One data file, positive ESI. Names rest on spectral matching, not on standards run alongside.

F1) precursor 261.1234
HIGH (> 50 %): 120.081 [C8H10N+]. MID (10–50 %): 70.065 [C4H8N+] 86.060 [C4H8NO+] 136.076 [C8H10NO+] 68.049 [C4H6N+] 107.049 [C7H7O+] 114.055 [C5H8NO2+]. LOW (≤ 10 %): 98.059 [C5H8NO+] 155.081 [C7H11N2O2+] 261.125 [C14H17N2O3+ precursor] 91.054 [C7H7+] 170.068 149.024 [C8H5O3+] 118.058.
Annotation: Ion formula C14H17N2O3+; adduct and structure open. Class: Carboxylic acids and derivatives. RT 231 s.

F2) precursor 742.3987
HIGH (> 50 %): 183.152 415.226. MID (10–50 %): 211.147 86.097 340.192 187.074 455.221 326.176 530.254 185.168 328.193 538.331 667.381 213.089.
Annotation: No confident match or formula. RT 238 s.

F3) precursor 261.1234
HIGH (> 50 %): 120.081 [C8H10N+]. MID (10–50 %): 70.065 [C4H8N+] 136.076 [C8H10NO+] 86.060 [C4H8NO+] 68.049 [C4H6N+] 107.049 [C7H7O+] 114.055 [C5H8NO2+] 98.060 [C5H8NO+]. LOW (≤ 10 %): 261.126 [C14H17N2O3+ precursor] 170.069 136.064 149.024 [C8H5O3+] 91.054 [C7H7+] 182.060.
Annotation: Ion formula C14H17N2O3+; adduct and structure open. Class: Carboxylic acids and derivatives. RT 245 s.

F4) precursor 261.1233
HIGH (> 50 %): 120.081 [C8H10N+]. MID (10–50 %): 70.065 [C4H8N+] 86.060 [C4H8NO+] 136.076 [C8H10NO+] 107.049 [C7H7O+] 114.055 [C5H8NO2+] 68.049 [C4H6N+]. LOW (≤ 10 %): 261.123 [C14H17N2O3+ precursor] 98.060 [C5H8NO+] 155.082 [C7H11N2O2+] 149.023 [C8H5O3+] 170.097 [C12H12N+ loss of C2H5NO3] 91.054 [C7H7+] 215.119.
Annotation: Ion formula C14H17N2O3+; adduct and structure open. Class: Carboxylic acids and derivatives. RT 251 s.

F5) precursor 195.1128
HIGH (> 50 %): 149.107 [C9H13N2+ loss of CH2O2] 195.113 [C10H15N2O2+ precursor]. MID (10–50 %): 70.065 [C4H8N+] 177.103 [C10H13N2O+ loss of H2O] 136.100 [C8H12N2+•] 98.060 [C5H8NO+ loss of C5H7NO] 121.076 [C7H9N2+ loss of C3H6O2] 123.092 [C7H11N2+ loss of C3H4O2] 150.115 [C9H14N2+•] 135.092 [C8H11N2+ loss of C2H4O2]. LOW (≤ 10 %): 125.071 [C6H9N2O+ loss of C4H6O] 89.059 55.934 80.050 [C5H6N+].
Annotation: Ion formula C10H15N2O2+; adduct and structure open. RT 255 s.

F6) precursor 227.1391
HIGH (> 50 %): 86.096 [C5H12N+] 86.060 [C4H8NO+]. MID (10–50 %): 68.049 [C4H6N+] 114.055 [C5H8NO2+] 70.065 [C4H8N+] 227.140 [C11H19N2O3+ precursor]. LOW (≤ 10 %): 114.091 [C6H12NO+] 100.112 67.054 [C5H7+] 153.139 [C9H17N2+ loss of C2H2O3] 93.070 [C7H9+] 84.081 72.044 [C3H6NO+] 81.070 [C6H9+].
Annotation: Tentative: cyclo(L-Leu-L-4-Hyp) (C11H18N2O3, [M+H]+), CC(C)CC1NC(=O)C2CC(O)CN2C1=O, or a close isomer. Class: Organic acids and derivatives / Carboxylic acids and derivatives. RT 257 s.

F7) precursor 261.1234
HIGH (> 50 %): 120.081 [C8H10N+]. MID (10–50 %): 70.065 [C4H8N+] 136.076 [C8H10NO+] 86.060 [C4H8NO+] 107.049 [C7H7O+] 68.049 [C4H6N+] 114.055 [C5H8NO2+] 98.060 [C5H8NO+]. LOW (≤ 10 %): 261.124 [C14H17N2O3+ precursor] 170.069 149.024 [C8H5O3+] 154.073 187.122 215.117.
Annotation: C14H17N2O3+; most likely C14H16N2O3 as [M+H]+. No structure assigned. Class: Carboxylic acids and derivatives. RT 261 s.
Possible structures for C14H16N2O3 [M+H]+ (probability): cyclo(Phe-4-Hyp), O=C1C(Cc2ccccc2)N=C(O)C2CC(O)CN12 0.30; cyclo(tyrosyl-prolyl), O=C1NC(Cc2ccc(O)cc2)C(=O)N2CCCC12 0.27; cyclo(-L-Phe-D-6-Hyp), O=C1C(Cc2ccccc2)N=C(O)C2(O)CCCN12 0.09; O=C1NC(Cc2ccccc2)C(=O)N2CCC(O)C12 0.03; none of these 0.31

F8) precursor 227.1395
HIGH (> 50 %): 86.096 [C5H12N+] 86.060 [C4H8NO+]. MID (10–50 %): 68.049 [C4H6N+] 153.091 [C9H13O2+ loss of C2H6N2O] 114.055 [C5H8NO2+] 70.065 [C4H8N+] 227.139 [C11H19N2O3+ precursor] 107.085 [C8H11+]. LOW (≤ 10 %): 153.139 [C9H17N2+ loss of C2H2O3] 93.070 [C7H9+] 79.054 [C6H7+] 55.054 [C4H7+] 136.112 [C9H14N+ loss of C2H5NO3] 57.070 [C4H9+].
Annotation: C11H19N2O3+; most likely C11H18N2O3 as [M+H]+. No structure assigned. Class: Carboxylic acids and derivatives. RT 264 s.
Possible structures for C11H18N2O3 [M+H]+ (probability): CC(C)CC1NC(=O)C2C(O)CCN2C1=O 0.11; none of these 0.89

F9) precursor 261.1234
HIGH (> 50 %): 120.081 [C8H10N+]. MID (10–50 %): 70.065 [C4H8N+] 86.060 [C4H8NO+] 136.076 [C8H10NO+] 107.049 [C7H7O+] 68.049 [C4H6N+] 114.055 [C5H8NO2+] 261.124 [C14H17N2O3+ precursor]. LOW (≤ 10 %): 98.060 [C5H8NO+] 170.097 [C12H12N+ loss of C2H5NO3] 155.081 91.054 119.049 131.974.
Annotation: Ion formula C14H17N2O3+; adduct and structure open. Class: Carboxylic acids and derivatives. RT 265 s.

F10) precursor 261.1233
HIGH (> 50 %): 120.081 [C8H10N+]. MID (10–50 %): 70.065 [C4H8N+] 86.060 [C4H8NO+] 136.076 [C8H10NO+] 114.055 [C5H8NO2+] 68.049 [C4H6N+] 107.049 [C7H7O+]. LOW (≤ 10 %): 98.060 [C5H8NO+] 261.125 [C14H17N2O3+ precursor] 149.024 [C8H5O3+] 170.070 91.054 [C7H7+] 61.000 155.081.
Annotation: Ion formula C14H17N2O3+; adduct and structure open. RT 271 s.

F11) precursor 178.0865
HIGH (> 50 %): 178.087 [C10H12NO2+ precursor]. MID (10–50 %): 91.054 [C7H7+ loss of C3H5NO2] 160.076 [C10H10NO+ loss of H2O] 134.060 [C8H8NO+ loss of C2H4O] 58.065 [C3H8N+] 119.049 [C8H7O+ loss of C2H5NO] 135.068 [C8H9NO+•] 150.091 [C9H12NO+ loss of CO] 55.934 117.057 [C8H7N+•] 136.076 [C8H10NO+ loss of C2H2O] 108.045 [C6H6NO+ loss of C4H6O]. LOW (≤ 10 %): 132.081 [C9H10N+ loss of CH2O2] 126.055 [C6H8NO2+ loss of C4H4].
Annotation: Ion formula C10H12NO2+; adduct and structure open. RT 273 s.

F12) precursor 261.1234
HIGH (> 50 %): 120.081 [C8H10N+]. MID (10–50 %): 70.065 [C4H8N+] 136.076 [C8H10NO+] 86.060 [C4H8NO+] 68.049 [C4H6N+] 107.049 [C7H7O+] 114.055 [C5H8NO2+] 98.060 [C5H8NO+]. LOW (≤ 10 %): 261.126 243.075 149.024 138.847.
Annotation: C14H17N2O3+; most likely C14H16N2O3 as [M+H]+. No structure assigned. RT 275 s.
Possible structures for C14H16N2O3 [M+H]+ (probability): cyclo(Phe-4-Hyp), O=C1C(Cc2ccccc2)N=C(O)C2CC(O)CN12 0.30; cyclo(tyrosyl-prolyl), O=C1NC(Cc2ccc(O)cc2)C(=O)N2CCCC12 0.27; cyclo(-L-Phe-D-6-Hyp), O=C1C(Cc2ccccc2)N=C(O)C2(O)CCCN12 0.09; O=C1NC(Cc2ccccc2)C(=O)N2CCC(O)C12 0.03; none of these 0.31

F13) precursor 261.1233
HIGH (> 50 %): 134.096 [C9H12N+]. MID (10–50 %): 120.081 [C8H10N+] 70.065 [C4H8N+] 86.060 [C4H8NO+] 136.076 [C8H10NO+]. LOW (≤ 10 %): 68.049 [C4H6N+] 107.049 [C7H7O+] 114.055 [C5H8NO2+] 146.096 [C10H12N+] 98.060 [C5H8NO+] 98.084 119.073 91.054 261.123 [C14H17N2O3+ precursor].
Annotation: C14H17N2O3+; most likely C14H16N2O3 as [M+H]+. No structure assigned. Class: Carboxylic acids and derivatives. RT 279 s.
Possible structures for C14H16N2O3 [M+H]+ (probability): cyclo(Phe-4-Hyp), O=C1C(Cc2ccccc2)N=C(O)C2CC(O)CN12 0.13; cyclo(tyrosyl-prolyl), O=C1NC(Cc2ccc(O)cc2)C(=O)N2CCCC12 0.08; cyclo(-L-Phe-D-6-Hyp), O=C1C(Cc2ccccc2)N=C(O)C2(O)CCCN12 0.07; none of these 0.72

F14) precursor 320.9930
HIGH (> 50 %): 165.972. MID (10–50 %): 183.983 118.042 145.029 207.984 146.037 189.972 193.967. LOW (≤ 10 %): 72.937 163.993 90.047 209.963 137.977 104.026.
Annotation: No annotation. RT 282 s.

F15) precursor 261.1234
HIGH (> 50 %): 120.081 [C8H10N+]. MID (10–50 %): 70.065 [C4H8N+] 86.060 [C4H8NO+] 136.077 68.050 [C4H6N+] 107.050 [C7H7O+] 114.056 [C5H8NO2+]. LOW (≤ 10 %): 98.060 [C5H8NO+] 261.124 [C14H17N2O3+ precursor] 170.069 154.075 132.937 99.854 91.055.
Annotation: C14H17N2O3+; most likely C14H16N2O3 as [M+H]+. No structure assigned. Class: Carboxylic acids and derivatives. RT 287 s.
Possible structures for C14H16N2O3 [M+H]+ (probability): cyclo(Phe-4-Hyp), O=C1C(Cc2ccccc2)N=C(O)C2CC(O)CN12 0.30; cyclo(tyrosyl-prolyl), O=C1NC(Cc2ccc(O)cc2)C(=O)N2CCCC12 0.27; cyclo(-L-Phe-D-6-Hyp), O=C1C(Cc2ccccc2)N=C(O)C2(O)CCCN12 0.09; O=C1NC(Cc2ccccc2)C(=O)N2CCC(O)C12 0.03; none of these 0.31

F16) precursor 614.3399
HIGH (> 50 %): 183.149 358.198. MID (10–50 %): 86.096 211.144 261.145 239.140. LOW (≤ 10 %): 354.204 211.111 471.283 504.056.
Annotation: No annotation. RT 289 s.

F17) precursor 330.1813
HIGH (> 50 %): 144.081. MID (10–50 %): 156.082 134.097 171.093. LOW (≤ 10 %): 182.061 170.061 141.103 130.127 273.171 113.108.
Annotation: Unassigned. RT 289 s.

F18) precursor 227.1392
HIGH (> 50 %): 86.096 [C5H12N+] 86.060 [C4H8NO+]. MID (10–50 %): 68.049 [C4H6N+] 114.055 [C5H8NO2+] 70.065 [C4H8N+] 227.139 [C11H19N2O3+ precursor]. LOW (≤ 10 %): 69.070 [C5H9+] 114.091 [C6H12NO+] 136.113 [C9H14N+ loss of C2H5NO3] 81.070 [C6H9+] 153.139 [C9H17N2+ loss of C2H2O3] 100.112 55.054 83.049.
Annotation: Formula C11H18N2O3, ion [M+H]+. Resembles cyclo(L-Leu-L-4-Hyp) (N12CC(O)CC1C(=O)NC(CC(C)C)C2=O) but not peak for peak; possibly an isomer. RT 290 s.

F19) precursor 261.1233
HIGH (> 50 %): 120.081 [C8H10N+]. MID (10–50 %): 70.065 [C4H8N+] 86.060 [C4H8NO+] 136.076 [C8H10NO+] 107.049 [C7H7O+] 68.049 [C4H6N+] 114.055 [C5H8NO2+] 98.060 [C5H8NO+]. LOW (≤ 10 %): 155.081 [C7H11N2O2+] 261.127 91.054 [C7H7+] 187.124 [C12H15N2+ loss of C2H2O3] 170.069 165.900.
Annotation: Ion formula C14H17N2O3+; adduct and structure open. Class: Carboxylic acids and derivatives. RT 291 s.

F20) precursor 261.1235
HIGH (> 50 %): 120.081 [C8H10N+]. MID (10–50 %): 70.065 [C4H8N+] 86.060 [C4H8NO+] 136.076 [C8H10NO+] 68.049 [C4H6N+] 107.049 [C7H7O+] 114.055 [C5H8NO2+] 98.060 [C5H8NO+]. LOW (≤ 10 %): 261.125 [C14H17N2O3+ precursor] 170.069 119.048 [C8H7O+] 155.081 [C7H11N2O2+] 113.004 187.123 [C12H15N2+ loss of C2H2O3].
Annotation: Ion formula C14H17N2O3+; adduct and structure open. Class: Carboxylic acids and derivatives. RT 295 s.

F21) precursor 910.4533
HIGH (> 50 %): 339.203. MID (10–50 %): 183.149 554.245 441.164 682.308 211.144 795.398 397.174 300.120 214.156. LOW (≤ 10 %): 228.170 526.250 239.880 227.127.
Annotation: No annotation. RT 295 s.

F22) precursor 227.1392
HIGH (> 50 %): 86.096 [C5H12N+] 86.060 [C4H8NO+]. MID (10–50 %): 68.049 [C4H6N+] 114.055 [C5H8NO2+] 70.065 [C4H8N+] 227.140 [C11H19N2O3+ precursor]. LOW (≤ 10 %): 100.112 55.054 72.044 [C3H6NO+] 93.069 [C7H9+] 114.092 [C6H12NO+] 136.113 [C9H14N+ loss of C2H5NO3] 67.054 [C5H7+] 69.070 [C5H9+].
Annotation: Formula C11H18N2O3, ion [M+H]+. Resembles cyclo(L-Leu-L-4-Hyp) (CC(C)CC1NC(=O)C2CC(O)CN2C1=O) but not peak for peak; possibly an isomer. RT 296 s.

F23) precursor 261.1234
HIGH (> 50 %): 120.081 [C8H10N+]. MID (10–50 %): 70.065 [C4H8N+] 86.060 [C4H8NO+] 136.076 [C8H10NO+] 68.049 [C4H6N+] 107.049 [C7H7O+] 114.055 [C5H8NO2+] 98.984 81.033 [C5H5O+] 98.060 [C5H8NO+]. LOW (≤ 10 %): 261.124 [C14H17N2O3+ precursor] 105.033 [C7H5O+] 91.054 [C7H7+] 147.044 [C9H7O2+].
Annotation: Ion formula C14H17N2O3+; adduct and structure open. Class: Carboxylic acids and derivatives. RT 299 s.

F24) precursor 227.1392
HIGH (> 50 %): 86.096 [C5H12N+]. MID (10–50 %): 86.060 [C4H8NO+] 68.049 [C4H6N+] 114.055 [C5H8NO2+]. LOW (≤ 10 %): 69.070 114.091 [C6H12NO+] 72.044 70.065 136.111 [C9H14N+ loss of C2H5NO3] 154.159 153.139 [C9H17N2+ loss of C2H2O3] 98.096 227.140 [C11H19N2O3+ precursor] 55.054.
Annotation: Tentative: cyclo(L-Leu-L-4-Hyp) (C11H18N2O3, [M+H]+), CC(C)CC1NC(=O)C2CC(O)CN2C1=O, or a close isomer. Belongs to Organic acids and derivatives > Carboxylic acids and derivatives. RT 302 s.

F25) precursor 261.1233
HIGH (> 50 %): 120.081 [C8H10N+]. MID (10–50 %): 70.065 [C4H8N+] 86.060 [C4H8NO+] 136.076 [C8H10NO+] 114.055 [C5H8NO2+] 68.049 [C4H6N+] 107.049 [C7H7O+] 98.060 [C5H8NO+]. LOW (≤ 10 %): 261.125 [C14H17N2O3+ precursor] 91.054 [C7H7+] 170.068 155.082 [C7H11N2O2+] 170.097 233.126.
Annotation: Ion formula C14H17N2O3+; adduct and structure open. RT 302 s.

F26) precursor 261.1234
HIGH (> 50 %): 120.081 [C8H10N+]. MID (10–50 %): 70.065 [C4H8N+] 86.060 [C4H8NO+] 136.076 [C8H10NO+] 68.049 [C4H6N+] 107.049 [C7H7O+] 114.055 [C5H8NO2+]. LOW (≤ 10 %): 98.060 [C5H8NO+] 261.125 [C14H17N2O3+ precursor] 111.010 113.071 118.142 154.866.
Annotation: Ion formula C14H17N2O3+; adduct and structure open. Class: Carboxylic acids and derivatives. RT 307 s.

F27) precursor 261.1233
HIGH (> 50 %): 120.082 [C8H10N+]. MID (10–50 %): 70.065 [C4H8N+] 86.060 [C4H8NO+] 136.077 [C8H10NO+] 114.056 [C5H8NO2+] 68.050 [C4H6N+] 107.050 [C7H7O+] 98.061 [C5H8NO+]. LOW (≤ 10 %): 170.070 261.126 [C14H17N2O3+ precursor] 68.046 73.874.
Annotation: C14H17N2O3+; most likely C14H16N2O3 as [M+H]+. No structure assigned. Class: Carboxylic acids and derivatives. RT 311 s.
Possible structures for C14H16N2O3 [M+H]+ (probability): cyclo(Phe-4-Hyp), O=C1C(Cc2ccccc2)N=C(O)C2CC(O)CN12 0.30; cyclo(tyrosyl-prolyl), O=C1NC(Cc2ccc(O)cc2)C(=O)N2CCCC12 0.27; cyclo(-L-Phe-D-6-Hyp), O=C1C(Cc2ccccc2)N=C(O)C2(O)CCCN12 0.09; O=C1NC(Cc2ccccc2)C(=O)N2CCC(O)C12 0.03; none of these 0.31

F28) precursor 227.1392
HIGH (> 50 %): 86.096 [C5H12N+] 86.060 [C4H8NO+]. MID (10–50 %): 68.049 [C4H6N+] 114.055 [C5H8NO2+] 70.065 [C4H8N+] 227.139 [C11H19N2O3+ precursor]. LOW (≤ 10 %): 153.139 [C9H17N2+ loss of C2H2O3] 100.112 67.054 [C5H7+] 95.086 136.112 [C9H14N+ loss of C2H5NO3] 121.065 69.070 [C5H9+] 72.044 [C3H6NO+].
Annotation: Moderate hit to cyclo(L-Leu-L-4-Hyp), CC(C)CC1NC(=O)C2CC(O)CN2C1=O; C11H18N2O3 as [M+H]+. The formula is firmer than the structure. RT 311 s.

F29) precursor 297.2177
HIGH (> 50 %): 112.076 [C6H10NO+] 57.070 [C4H9+] 213.160 [C11H21N2O2+ loss of C5H8O]. MID (10–50 %): 94.065 [C6H8N+] 111.091 [C6H11N2+] 195.149 [C11H19N2O+] 196.133 [C11H18NO2+] 178.123 [C11H16NO+] 129.102 [C6H13N2O+] 95.049 [C6H7O+] 67.054 [C5H7+] 84.081 [C5H10N+] 82.065 [C5H8N+]. LOW (≤ 10 %): 102.091 [C5H12NO+].
Annotation: Ion formula C16H29N2O3+; adduct and structure open. RT 312 s.

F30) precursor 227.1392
HIGH (> 50 %): 86.097 [C5H12N+] 86.060 [C4H8NO+]. MID (10–50 %): 68.050 [C4H6N+] 114.055 [C5H8NO2+] 70.065. LOW (≤ 10 %): 227.141 [C11H19N2O3+ precursor] 114.092 136.113 95.086 69.070 58.065 100.112 153.140 57.034.
Annotation: C11H18N2O3, [M+H]+: cyclo(L-Leu-L-4-Hyp) or an isomer (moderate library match). CC(C)CC1NC(=O)C2CC(O)CN2C1=O. Class: Carboxylic acids and derivatives. RT 315 s.

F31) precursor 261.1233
HIGH (> 50 %): 120.081 [C8H10N+]. MID (10–50 %): 70.065 [C4H8N+] 136.076 [C8H10NO+] 86.060 [C4H8NO+] 107.049 [C7H7O+] 68.049 [C4H6N+] 98.060 [C5H8NO+] 114.055 [C5H8NO2+]. LOW (≤ 10 %): 170.068 119.049 [C8H7O+] 261.127 215.120 155.081 [C7H11N2O2+] 129.112.
Annotation: Ion formula C14H17N2O3+; adduct and structure open. Class: Carboxylic acids and derivatives. RT 320 s.

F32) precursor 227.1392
HIGH (> 50 %): 86.097 [C5H12N+] 86.060 [C4H8NO+]. MID (10–50 %): 68.050 [C4H6N+] 114.056 [C5H8NO2+] 227.140 [C11H19N2O3+ precursor]. LOW (≤ 10 %): 70.065 [C4H8N+] 114.092 69.070 [C5H9+] 72.044 [C3H6NO+] 100.112 80.050 [C5H6N+] 153.140 124.113 [C8H14N+] 121.065.
Annotation: C11H18N2O3, [M+H]+: cyclo(L-Leu-L-4-Hyp) or an isomer (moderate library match). C(C)(C)CC1NC(=O)C2CC(O)CN2C1=O. RT 323 s.

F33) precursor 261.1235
HIGH (> 50 %): 120.081 [C8H10N+]. MID (10–50 %): 70.065 [C4H8N+] 136.076 [C8H10NO+] 86.060 [C4H8NO+] 107.049 [C7H7O+] 68.049 [C4H6N+] 114.055 [C5H8NO2+] 98.060 [C5H8NO+]. LOW (≤ 10 %): 170.069 261.124 [C14H17N2O3+ precursor] 119.049 [C8H7O+] 91.054 [C7H7+] 215.117 [C13H15N2O+ loss of CH2O2] 155.081 [C7H11N2O2+].
Annotation: Ion formula C14H17N2O3+; adduct and structure open. Class: Carboxylic acids and derivatives. RT 328 s.

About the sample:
Organism: Amycolatopsis japonicum
MS platform: Orbitrap ID-X
Study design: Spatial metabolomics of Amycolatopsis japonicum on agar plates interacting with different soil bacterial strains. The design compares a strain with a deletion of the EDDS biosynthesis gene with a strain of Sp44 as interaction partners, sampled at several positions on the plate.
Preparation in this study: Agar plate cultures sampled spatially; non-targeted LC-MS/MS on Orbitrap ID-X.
Genotype: EDDS gene deletion mutant
Setting: agar plate
Dataset: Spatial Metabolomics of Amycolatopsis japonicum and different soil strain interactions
